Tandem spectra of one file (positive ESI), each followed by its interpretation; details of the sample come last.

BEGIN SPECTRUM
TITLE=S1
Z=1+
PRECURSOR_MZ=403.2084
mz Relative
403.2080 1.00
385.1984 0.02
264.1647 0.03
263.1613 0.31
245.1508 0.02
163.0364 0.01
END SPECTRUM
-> Ion C21H32NaO6+, likely [M+Na]+ of C21H32O6; structure open. It comes off at 3.6 min.
Assigned peaks: 403.2080: precursor; 385.1984: C21H30NaO5+; 263.1613: C14H24NaO3+; 245.1508: C14H22NaO2+

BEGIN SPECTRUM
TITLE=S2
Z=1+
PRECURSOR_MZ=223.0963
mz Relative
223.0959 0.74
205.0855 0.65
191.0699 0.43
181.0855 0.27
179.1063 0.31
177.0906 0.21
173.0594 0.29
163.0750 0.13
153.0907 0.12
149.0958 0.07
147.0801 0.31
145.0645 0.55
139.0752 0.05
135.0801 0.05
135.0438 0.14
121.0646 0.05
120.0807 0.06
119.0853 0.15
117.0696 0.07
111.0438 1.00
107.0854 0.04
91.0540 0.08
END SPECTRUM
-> Composition C12H15O4+; not identified further. It comes off at 3.6 min.
Assigned peaks: 223.0959: precursor; 205.0855: C12H13O3+; 191.0699: C11H11O3+; 181.0855: C10H13O3+; 179.1063: C11H15O2+; 177.0906: C11H13O2+; 173.0594: C11H9O2+; 163.0750: C10H11O2+; 153.0907: C9H13O2+; 149.0958: C10H13O+; 147.0801: C10H11O+; 145.0645: C10H9O+; 139.0752: C8H11O2+; 135.0801: C9H11O+; 135.0438: C8H7O2+; 121.0646: C8H9O+; 119.0853: C9H11+; 117.0696: C9H9+; 111.0438: C6H7O2+; 107.0854: C8H11+; 91.0540: C7H7+

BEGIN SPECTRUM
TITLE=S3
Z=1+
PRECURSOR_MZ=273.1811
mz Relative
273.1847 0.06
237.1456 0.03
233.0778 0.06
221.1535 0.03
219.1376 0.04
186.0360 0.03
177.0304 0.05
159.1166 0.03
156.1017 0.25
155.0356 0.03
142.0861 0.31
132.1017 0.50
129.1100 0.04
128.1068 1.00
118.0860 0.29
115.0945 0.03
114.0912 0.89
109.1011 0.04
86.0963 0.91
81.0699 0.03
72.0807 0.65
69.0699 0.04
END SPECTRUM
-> Ion C13H25N2O4+, likely [M+H]+ of C13H24N2O4; structure open. It comes off at 3.6 min.
Chance of each structure for C13H24N2O4 [M+H]+: CC(=O)NC(CC(C)C)C(=O)NC(C(=O)O)C(C)C: 5%; CCC(C)C(NC(C)=O)C(=O)NC(C(=O)O)C(C)C (in silico): 5%; CC(=O)NC(C(=O)NC(CC(C)C)C(=O)O)C(C)C: 4%; not listed: 86%
Assigned peaks: 156.1017: C8H14NO2+; 142.0861: C7H12NO2+; 132.1017: C6H14NO2+; 128.1068: C7H14NO+; 118.0860: C5H12NO2+; 114.0912: C6H12NO+; 86.0963: C5H12N+; 72.0807: C4H10N+; 69.0699: C5H9+

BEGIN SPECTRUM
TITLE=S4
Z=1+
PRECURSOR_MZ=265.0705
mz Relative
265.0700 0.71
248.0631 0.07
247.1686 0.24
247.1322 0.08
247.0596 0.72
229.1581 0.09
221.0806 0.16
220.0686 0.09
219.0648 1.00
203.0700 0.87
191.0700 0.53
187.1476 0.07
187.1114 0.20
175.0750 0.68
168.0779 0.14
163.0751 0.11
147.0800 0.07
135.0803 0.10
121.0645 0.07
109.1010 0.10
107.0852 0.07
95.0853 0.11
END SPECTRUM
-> Ion C13H13O6+, likely [M+H]+ of C13H12O6; structure open. It comes off at 3.7 min.
Assigned peaks: 265.0700: precursor; 247.0596: C13H11O5+; 221.0806: C12H13O4+; 219.0648: C12H11O4+; 203.0700: C12H11O3+; 191.0700: C11H11O3+; 175.0750: C11H11O2+; 163.0751: C10H11O2+; 147.0800: C10H11O+; 135.0803: C9H11O+; 121.0645: C8H9O+

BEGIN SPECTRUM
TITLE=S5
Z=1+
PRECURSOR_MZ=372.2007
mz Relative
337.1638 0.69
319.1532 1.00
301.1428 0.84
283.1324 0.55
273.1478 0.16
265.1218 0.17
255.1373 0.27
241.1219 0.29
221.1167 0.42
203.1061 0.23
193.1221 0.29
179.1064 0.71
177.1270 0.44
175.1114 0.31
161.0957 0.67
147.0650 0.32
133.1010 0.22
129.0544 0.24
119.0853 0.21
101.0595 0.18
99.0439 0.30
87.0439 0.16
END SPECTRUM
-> Ion C18H30NO7+, likely [M+NH4]+ of C18H26O7; structure open. It comes off at 3.7 min.
Assigned peaks: 337.1638: C18H25O6+; 319.1532: C18H23O5+; 301.1428: C18H21O4+; 283.1324: C18H19O3+; 273.1478: C17H21O3+; 255.1373: C17H19O2+; 241.1219: C16H17O2+; 221.1167: C13H17O3+; 203.1061: C13H15O2+; 193.1221: C12H17O2+; 179.1064: C11H15O2+; 177.1270: C12H17O+; 175.1114: C12H15O+; 161.0957: C11H13O+; 147.0650: C6H11O4+; 133.1010: C10H13+; 129.0544: C6H9O3+; 119.0853: C9H11+; 101.0595: C5H9O2+; 99.0439: C5H7O2+; 87.0439: C4H7O2+

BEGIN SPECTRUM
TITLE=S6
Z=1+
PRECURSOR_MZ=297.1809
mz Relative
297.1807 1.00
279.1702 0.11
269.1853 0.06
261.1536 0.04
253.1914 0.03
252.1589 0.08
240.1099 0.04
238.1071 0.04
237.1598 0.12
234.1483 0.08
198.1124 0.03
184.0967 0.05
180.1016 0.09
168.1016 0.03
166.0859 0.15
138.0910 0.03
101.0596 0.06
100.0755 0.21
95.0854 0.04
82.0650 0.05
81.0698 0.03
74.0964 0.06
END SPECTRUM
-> Ion C15H25N2O4+; neutral C15H24N2O4, RDBE 5; structure open. It comes off at 3.7 min.
Assigned peaks: 297.1807: precursor; 279.1702: C15H23N2O3+; 269.1853: C14H25N2O3+; 253.1914: C14H25N2O2+; 252.1589: C14H22NO3+; 240.1099: C11H16N2O4+•; 238.1071: C12H16NO4+; 237.1598: C13H21N2O2+; 234.1483: C14H20NO2+; 198.1124: C10H16NO3+; 184.0967: C9H14NO3+; 180.1016: C10H14NO2+; 168.1016: C9H14NO2+; 166.0859: C9H12NO2+; 138.0910: C8H12NO+; 101.0596: C5H9O2+; 100.0755: C5H10NO+; 95.0854: C7H11+; 82.0650: C5H8N+; 81.0698: C6H9+; 74.0964: C4H12N+

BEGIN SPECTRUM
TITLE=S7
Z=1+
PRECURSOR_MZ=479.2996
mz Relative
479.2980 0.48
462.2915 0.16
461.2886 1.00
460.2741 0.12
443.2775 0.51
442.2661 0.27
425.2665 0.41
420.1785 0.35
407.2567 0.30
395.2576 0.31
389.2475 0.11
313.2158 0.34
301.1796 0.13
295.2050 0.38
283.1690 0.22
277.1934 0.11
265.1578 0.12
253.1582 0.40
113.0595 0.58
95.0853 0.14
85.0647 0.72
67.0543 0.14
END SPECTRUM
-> Composition C27H43O7+; not identified further. Class: Steroids and steroid derivatives. It comes off at 3.7 min.
Assigned peaks: 479.2980: precursor; 461.2886: C27H41O6+; 443.2775: C27H39O5+; 425.2665: C27H37O4+; 407.2567: C27H35O3+; 395.2576: C26H35O3+; 389.2475: C27H33O2+; 313.2158: C21H29O2+; 301.1796: C19H25O3+; 253.1582: C18H21O+; 113.0595: C6H9O2+; 95.0853: C7H11+; 85.0647: C5H9O+; 67.0543: C5H7+

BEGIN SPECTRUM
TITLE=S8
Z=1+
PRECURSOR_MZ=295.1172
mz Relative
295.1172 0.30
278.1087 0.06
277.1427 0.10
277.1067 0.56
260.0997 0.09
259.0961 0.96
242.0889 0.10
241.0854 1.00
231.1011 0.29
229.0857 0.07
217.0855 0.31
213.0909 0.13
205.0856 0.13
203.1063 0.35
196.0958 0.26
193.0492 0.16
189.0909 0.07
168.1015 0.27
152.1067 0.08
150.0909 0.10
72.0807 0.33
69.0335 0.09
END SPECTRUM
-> Ion C15H19O6+, likely [M+H]+ of C15H18O6; structure open. It comes off at 3.7 min.
Chance of each structure for C15H18O6 [M+H]+: COc1cc(O)c2c(c1)C1CC(O)C(O)CC1(C)OC2=O: 29%; Scytalol A, COc1cc(O)c2c(c1)C(O)C1CC(C)(O)OCC1C2=O: 3%; not listed: 68%
Assigned peaks: 295.1172: precursor; 277.1067: C15H17O5+; 259.0961: C15H15O4+; 241.0854: C15H13O3+; 231.1011: C14H15O3+; 229.0857: C14H13O3+; 217.0855: C13H13O3+; 213.0909: C14H13O2+; 205.0856: C12H13O3+; 203.1063: C13H15O2+; 193.0492: C10H9O4+; 189.0909: C12H13O2+; 69.0335: C4H5O+

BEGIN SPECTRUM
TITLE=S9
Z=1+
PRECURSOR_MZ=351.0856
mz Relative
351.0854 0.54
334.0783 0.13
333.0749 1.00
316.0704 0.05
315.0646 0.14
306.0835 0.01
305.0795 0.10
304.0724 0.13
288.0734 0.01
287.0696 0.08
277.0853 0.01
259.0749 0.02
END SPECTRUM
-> Ion C20H15O6+, likely [M+H]+ of C20H14O6; structure open. It comes off at 3.7 min.
Chance of each structure for C20H14O6 [M+H]+: 4,7,8,9,10-pentahydroxy-8,9-dihydro-7H-perylen-3-one, O=C1C=Cc2c3ccc(O)c4c3c(c3ccc(O)c1c23)C(O)C(O)C4O: 23%; Stemphyltoxin II, O=C1CCC2(O)c3c(ccc(O)c31)-c1ccc(O)c3c1C2C1OC1C3=O: 20%; Alteichin, O=C1CC(O)C2c3c(ccc(O)c31)-c1ccc(O)c3c1C2(O)C=CC3=O: 16%; not listed: 41%
Assigned peaks: 351.0854: precursor; 333.0749: C20H13O5+; 315.0646: C20H11O4+; 305.0795: C19H13O4+; 304.0724: C19H12O4+•; 287.0696: C19H11O3+

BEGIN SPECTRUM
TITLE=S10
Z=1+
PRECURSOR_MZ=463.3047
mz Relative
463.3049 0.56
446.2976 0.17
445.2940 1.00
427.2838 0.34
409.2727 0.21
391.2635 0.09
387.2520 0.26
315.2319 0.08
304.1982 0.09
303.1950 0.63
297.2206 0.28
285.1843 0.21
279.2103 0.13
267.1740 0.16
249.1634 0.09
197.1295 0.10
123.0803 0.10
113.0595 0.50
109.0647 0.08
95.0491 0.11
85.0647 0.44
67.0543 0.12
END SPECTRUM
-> Composition C27H43O6+; not identified further. It comes off at 3.7 min.
Assigned peaks: 463.3049: precursor; 445.2940: C27H41O5+; 427.2838: C27H39O4+; 409.2727: C27H37O3+; 391.2635: C27H35O2+; 387.2520: C24H35O4+; 315.2319: C21H31O2+; 303.1950: C19H27O3+; 297.2206: C21H29O+; 285.1843: C19H25O2+; 249.1634: C19H21+; 123.0803: C8H11O+; 113.0595: C6H9O2+; 109.0647: C7H9O+; 95.0491: C6H7O+; 85.0647: C5H9O+; 67.0543: C5H7+

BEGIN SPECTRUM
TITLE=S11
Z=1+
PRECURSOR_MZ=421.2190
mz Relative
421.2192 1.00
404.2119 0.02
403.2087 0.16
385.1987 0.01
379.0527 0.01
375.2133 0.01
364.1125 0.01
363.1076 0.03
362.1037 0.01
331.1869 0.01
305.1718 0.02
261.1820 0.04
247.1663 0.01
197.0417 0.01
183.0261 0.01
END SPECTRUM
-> Ion C21H34NaO7+, likely [M+Na]+ of C21H34O7; structure open. It comes off at 3.7 min.
Assigned peaks: 421.2192: precursor; 403.2087: C21H32NaO6+; 331.1869: C18H28NaO4+; 305.1718: C16H26NaO4+; 261.1820: C15H26NaO2+; 247.1663: C14H24NaO2+; 197.0417: C7H10NaO5+

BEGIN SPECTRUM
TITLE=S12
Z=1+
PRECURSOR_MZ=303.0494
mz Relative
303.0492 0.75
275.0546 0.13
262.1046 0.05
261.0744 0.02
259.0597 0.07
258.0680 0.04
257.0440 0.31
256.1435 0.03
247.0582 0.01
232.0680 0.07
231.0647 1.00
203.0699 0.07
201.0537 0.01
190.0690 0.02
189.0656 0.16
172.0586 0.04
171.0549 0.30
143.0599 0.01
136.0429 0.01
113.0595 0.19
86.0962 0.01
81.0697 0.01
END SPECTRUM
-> Composition C15H11O7+; not identified further. It comes off at 3.7 min.
Assigned peaks: 303.0492: precursor; 275.0546: C14H11O6+; 259.0597: C14H11O5+; 257.0440: C14H9O5+; 231.0647: C13H11O4+; 203.0699: C12H11O3+

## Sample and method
Source: Alternaria
Acquired on: Q Exactive
Extract: ethyl acetate
Time: 3 weeks
Method: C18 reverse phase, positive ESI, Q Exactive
Material: fungal culture extract
Study: Chemical and Genetic Fungal Diversity
Tags: LCMS, ALTERNARIA
